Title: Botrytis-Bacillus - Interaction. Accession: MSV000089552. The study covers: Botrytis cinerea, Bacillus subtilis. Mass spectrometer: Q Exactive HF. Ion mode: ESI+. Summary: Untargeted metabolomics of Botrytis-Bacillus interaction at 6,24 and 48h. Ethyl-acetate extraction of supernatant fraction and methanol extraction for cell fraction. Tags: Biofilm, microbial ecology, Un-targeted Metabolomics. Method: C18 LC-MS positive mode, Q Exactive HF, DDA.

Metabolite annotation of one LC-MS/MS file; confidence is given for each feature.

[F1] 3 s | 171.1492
strong (>30%): 72.045 [C3H6NO+] 89.071 [C3H9N2O+] 171.149 [C9H19N2O+ precursor]
medium (5-30%): 55.055 [C4H7+] 83.086 [C6H11+]
weak (<5%): 100.113 [C6H14N+]
Identity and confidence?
C9H19N2O+; most likely C9H18N2O as [M+H]+. No structure assigned.
Structure candidates for C9H18N2O [M+H]+, most likely first: 3-Cyclohexyl-1,1-dimethylurea, CN(C)C(=O)NC1CCCCC1, p=0.28 | other, p=0.72

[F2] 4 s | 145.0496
strong (>30%): 71.050 [C4H7O+] 99.044 [C5H7O2+]
medium (5-30%): 53.039 [C4H5+] 57.034 [C3H5O+] 81.034 [C5H5O+] 100.112 122.019 127.039 [C6H7O3+] 145.049 [C6H9O4+ precursor]
Annotation?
Composition C6H9O4+; not identified further. May be an in-source fragment.

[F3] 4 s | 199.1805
strong (>30%): 74.097 [C4H12N+]
medium (5-30%): 72.045 [C3H6NO+] 83.086 [C6H11+] 100.076 [C5H10NO+] 194.944 199.180 [C11H23N2O+ precursor]
Best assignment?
C11H23N2O+; most likely C11H22N2O as [M+H]+. No structure assigned. Class: Organic carbonic acids and derivatives.
Structure candidates for C11H22N2O [M+H]+, most likely first: 3-cyclohexyl-1,1-diethylurea, CCN(CC)C(=O)NC1CCCCC1, p=0.20 | other, p=0.80

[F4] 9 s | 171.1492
strong (>30%): 72.045 [C3H6NO+] 89.071 [C3H9N2O+] 171.149 [C9H19N2O+ precursor]
medium (5-30%): 55.055 [C4H7+] 83.086 [C6H11+] 100.112 [C6H14N+]
Annotation?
C9H19N2O+; most likely C9H18N2O as [M+H]+. No structure assigned.
Structure candidates for C9H18N2O [M+H]+, most likely first: 3-Cyclohexyl-1,1-dimethylurea, CN(C)C(=O)NC1CCCCC1, p=0.28 | other, p=0.72

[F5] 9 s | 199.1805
strong (>30%): 74.097 [C4H12N+]
medium (5-30%): 72.045 [C3H6NO+] 83.086 [C6H11+] 100.076 [C5H10NO+] 193.947 194.943 199.181 [C11H23N2O+ precursor]
What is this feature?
C11H23N2O+; most likely C11H22N2O as [M+H]+. No structure assigned. Class: Organic carbonic acids and derivatives.
Structure candidates for C11H22N2O [M+H]+, most likely first: 3-cyclohexyl-1,1-diethylurea, CCN(CC)C(=O)NC1CCCCC1, p=0.20 | other, p=0.80

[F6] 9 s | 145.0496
strong (>30%): 71.050 [C4H7O+] 99.044 [C5H7O2+]
medium (5-30%): 53.039 [C4H5+] 55.019 [C3H3O+] 55.935 57.034 [C3H5O+] 72.044 81.034 [C5H5O+] 100.113 122.019 127.039 [C6H7O3+] 145.049 [C6H9O4+ precursor]
Annotation?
Composition C6H9O4+; not identified further. May be an in-source fragment.

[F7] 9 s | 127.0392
strong (>30%): 81.034 [C5H5O+] 109.029 [C6H5O2+] 116.966 127.039 [C6H7O3+ precursor]
medium (5-30%): 53.039 [C4H5+] 55.019 [C3H3O+] 67.936 71.050 [C4H7O+] 80.946 86.097 99.045 [C5H7O2+] 110.024
weak (<5%): 61.093
Annotation?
Composition C6H7O3+; not identified further.

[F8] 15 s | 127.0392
strong (>30%): 81.034 [C5H5O+] 109.029 [C6H5O2+] 127.039 [C6H7O3+ precursor]
medium (5-30%): 53.039 [C4H5+] 71.050 [C4H7O+] 109.048 116.966
weak (<5%): 67.936 69.034 [C4H5O+] 99.045 [C5H7O2+]
What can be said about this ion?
Composition C6H7O3+; not identified further.

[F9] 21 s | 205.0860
strong (>30%): 109.029 [C6H5O2+] 111.044 [C6H7O2+] 115.055 [C9H7+] 117.070 [C9H9+] 139.039 [C7H7O3+] 145.065 [C10H9O+] 147.081 [C10H11O+] 160.052 [C10H8O2+•] 173.060 [C11H9O2+] 175.075 [C11H11O2+] 205.086 [C12H13O3+ precursor]
medium (5-30%): 55.019 [C3H3O+] 81.034 [C5H5O+] 91.055 [C7H7+] 95.050 [C6H7O+] 97.029 [C5H5O2+] 105.070 [C8H9+] 107.049 [C7H7O+] 108.044 129.070 [C10H9+] 131.049 [C9H7O+] 133.064 [C9H9O+]
Identity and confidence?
Composition C12H13O3+; not identified further.

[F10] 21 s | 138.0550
strong (>30%): 109.053 [C6H7NO+•] 110.060 [C6H8NO+] 138.055 [C7H8NO2+ precursor]
medium (5-30%): 82.066 [C5H8N+] 123.068
weak (<5%): 55.935 67.042 92.050 [C6H6N+] 112.040 [C5H6NO2+] 120.045 [C7H6NO+] 120.082
Annotation?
Composition C7H8NO2+; not identified further.

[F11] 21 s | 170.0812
strong (>30%): 152.071 [C8H10NO2+]
medium (5-30%): 134.060 [C8H8NO+] 170.081 [C8H12NO3+ precursor]
Identity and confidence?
C8H11NO3, seen as [M+H]+; assigned to pyridoxine, Cc1ncc(CO)c(CO)c1O. Class: Pyridines and derivatives.
Structure candidates for C8H11NO3 [M+H]+, most likely first: pyridoxine, Cc1ncc(CO)c(CO)c1O, p=0.91 | other, p=0.09

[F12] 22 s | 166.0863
strong (>30%): 120.081 [C8H10N+]
medium (5-30%): 138.055 [C7H8NO2+] 148.076 [C9H10NO+] 166.086 [C9H12NO2+ precursor]
weak (<5%): 108.045 [C6H6NO+]
Annotation?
Composition C9H12NO2+; not identified further.

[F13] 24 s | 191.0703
strong (>30%): 91.055 [C7H7+] 97.029 [C5H5O2+] 105.070 [C8H9+] 107.050 [C7H7O+] 109.029 [C6H5O2+] 115.055 [C9H7+] 117.070 [C9H9+] 121.029 [C7H5O2+] 121.065 [C8H9O+] 125.024 [C6H5O3+] 133.065 [C9H9O+] 160.052 [C10H8O2+•] 161.060 [C10H9O2+] 173.060 [C11H9O2+] 191.070 [C11H11O3+ precursor]
medium (5-30%): 55.019 [C3H3O+] 69.034 [C4H5O+] 79.055 [C6H7+] 81.034 [C5H5O+] 95.050 [C6H7O+] 145.065 [C10H9O+] 163.075 [C10H11O2+]
What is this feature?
Composition C11H11O3+; not identified further.

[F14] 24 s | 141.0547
strong (>30%): 81.034 [C5H5O+] 141.055 [C7H9O3+ precursor]
medium (5-30%): 53.039 [C4H5+] 55.055 [C4H7+] 67.055 [C5H7+] 85.065 [C5H9O+] 95.050 [C6H7O+] 109.029 [C6H5O2+] 113.060 [C6H9O2+] 116.966 123.044 [C7H7O2+] 130.982
weak (<5%): 97.029 [C5H5O2+]
Best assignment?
C7H9O3+; most likely C7H8O3 as [M+H]+. No structure assigned.
Structure candidates for C7H8O3 [M+H]+, most likely first: COCc1ccc(C=O)o1, p=0.10 | 4-methoxycyclohex-4-ene-1,2-dione, COC1=CCC(=O)C(=O)C1, p=0.04 | 4-methoxycyclohex-4-ene-1,3-dione, COC1=CCC(=O)CC1=O, p=0.03 | other, p=0.83

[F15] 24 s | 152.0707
strong (>30%): 107.049 [C7H7O+] 134.060 [C8H8NO+] 152.070 [C8H10NO2+ precursor]
medium (5-30%): 55.935 96.045 [C5H6NO+] 96.081 [C6H10N+] 106.065 [C7H8N+] 110.060 [C6H8NO+] 124.076 [C7H10NO+]
weak (<5%): 126.018
What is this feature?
Composition C8H10NO2+; not identified further.

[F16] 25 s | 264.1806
strong (>30%): 74.097 [C4H12N+]
medium (5-30%): 57.070 [C4H9+] 123.092 130.050 [C5H8NO3+] 191.070 221.933 221.957
weak (<5%): 109.029 [C6H5O2+]
What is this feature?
Composition C12H26NO5+; not identified further.

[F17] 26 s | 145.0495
strong (>30%): 71.050 [C4H7O+] 99.044 [C5H7O2+]
medium (5-30%): 53.039 [C4H5+] 57.034 [C3H5O+] 81.034 [C5H5O+] 127.039 [C6H7O3+] 145.050 [C6H9O4+ precursor]
What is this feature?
Composition C6H9O4+; not identified further. May be an in-source fragment.

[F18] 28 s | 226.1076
strong (>30%): 164.071 [C9H10NO2+] 208.097 [C11H14NO3+]
medium (5-30%): 55.935 138.055 [C7H8NO2+] 152.963 168.959 170.974 178.087 [C10H12NO2+] 186.969 196.954 208.062 212.040 214.964 223.902 223.926 226.108 [C11H16NO4+ precursor]
weak (<5%): 110.060 [C6H8NO+] 136.076 [C8H10NO+] 189.221
Best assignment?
C11H16NO4+; most likely C11H15NO4 as [M+H]+. No structure assigned.

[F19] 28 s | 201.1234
strong (>30%): 60.045 [C2H6NO+] 86.097 [C5H12N+] 173.129 [C8H17N2O2+] 201.123 [C9H17N2O3+ precursor]
medium (5-30%): 72.045 [C3H6NO+] 87.056 [C3H7N2O+] 114.092 [C6H12NO+] 128.107 [C7H14NO+] 141.102 [C7H13N2O+] 153.102 [C8H13N2O+] 156.102 [C8H14NO2+] 183.113 [C9H15N2O2+]
weak (<5%): 126.091 [C7H12NO+] 155.117 [C8H15N2O+]
Identity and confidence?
C9H17N2O3+; most likely C9H16N2O3 as [M+H]+. No structure assigned. Class: Carboxylic acids and derivatives.
Structure candidates, most likely first: CC(C)CC1N=C(O)C(CO)N=C1O as [M+H]+, p=0.30 | Cyclo-(Ile-Ser), CCC(C)C1NC(=O)C(CO)NC1=O as [M+H]+, p=0.14 | Serylleucine, CC(C)CC(NC(=O)C(N)CO)C(=O)O as [M+H-H2O]+, p=0.05 | other, p=0.51

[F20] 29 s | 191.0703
strong (>30%): 91.055 [C7H7+] 97.029 [C5H5O2+] 105.070 [C8H9+] 107.049 [C7H7O+] 109.029 [C6H5O2+] 115.055 [C9H7+] 117.070 [C9H9+] 121.029 [C7H5O2+] 125.024 [C6H5O3+] 133.065 [C9H9O+] 160.052 [C10H8O2+•] 161.060 [C10H9O2+] 173.060 [C11H9O2+] 191.070 [C11H11O3+ precursor]
medium (5-30%): 69.034 [C4H5O+] 79.055 [C6H7+] 81.034 [C5H5O+] 95.050 [C6H7O+] 121.065 [C8H9O+] 135.081 [C9H11O+] 145.065 [C10H9O+] 163.075 [C10H11O2+]
Identity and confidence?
Composition C11H11O3+; not identified further.

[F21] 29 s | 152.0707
strong (>30%): 107.050 [C7H7O+] 134.060 [C8H8NO+] 152.071 [C8H10NO2+ precursor]
medium (5-30%): 96.081 [C6H10N+] 106.065 [C7H8N+] 110.061 [C6H8NO+] 124.076 [C7H10NO+] 128.987
weak (<5%): 69.071 [C5H9+] 79.055 [C6H7+] 82.066 [C5H8N+] 83.050 [C5H7O+] 96.044
What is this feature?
Level 3: related to the [M+H-H2O]+ ion of 3,4-dihydroxyphenylglycol, OCC(O)c1ccc(O)c(O)c1, with +HN -O (-0.9840 Da). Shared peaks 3, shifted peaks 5. Ion formula C8H10NO2+. The link is tentative.

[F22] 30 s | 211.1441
strong (>30%): 70.066 [C4H8N+] 86.097 [C5H12N+] 113.108 [C6H13N2+] 141.102 [C7H13N2O+] 211.144 [C11H19N2O2+ precursor]
medium (5-30%): 54.002 69.070 [C5H9+] 78.879 81.034 [C5H5O+] 84.960 85.040 [C3H5N2O+] 98.060 [C5H8NO+] 113.035 [C4H5N2O2+] 130.982 138.128 [C9H16N+] 144.998 145.998 154.073 165.055 169.097 [C8H13N2O2+] 183.150 [C10H19N2O+] 186.030
Identity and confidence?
C11H19N2O2+; most likely C11H18N2O2 as [M+H]+. No structure assigned. Class: Carboxylic acids and derivatives.
Structure candidates for C11H18N2O2 [M+H]+, most likely first: Cyclo(proline-leucine), CC(C)CC1NC(=O)C2CCCN2C1=O, p=0.22 | other, p=0.78

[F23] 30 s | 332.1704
strong (>30%): 111.044 [C6H7O2+]
medium (5-30%): 83.049 [C5H7O+] 97.029 [C5H5O2+] 177.055 [C10H9O3+]
weak (<5%): 109.028 [C6H5O2+]
Which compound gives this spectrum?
Ion formula probably C15H26NO7+.

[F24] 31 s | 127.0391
strong (>30%): 81.034 [C5H5O+] 109.029 [C6H5O2+] 127.039 [C6H7O3+ precursor]
medium (5-30%): 53.039 [C4H5+]
What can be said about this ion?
Composition C6H7O3+; not identified further.

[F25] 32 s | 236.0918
strong (>30%): 200.071 [C12H10NO2+] 236.092 [C12H14NO4+ precursor]
medium (5-30%): 121.084 134.061 [C8H8NO+] 146.060 [C9H8NO+] 148.076 [C9H10NO+] 162.055 [C9H8NO2+] 172.076 [C11H10NO+] 176.071 [C10H10NO2+] 190.086 [C11H12NO2+] 218.081 [C12H12NO3+]
weak (<5%): 120.081 [C8H10N+] 150.054 [C8H8NO2+] 160.076 [C10H10NO+] 163.062 177.079 188.071 [C11H10NO2+] 205.073 206.081 [C11H12NO3+] 208.095 221.922 221.947
Annotation?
Composition C12H14NO4+; not identified further.
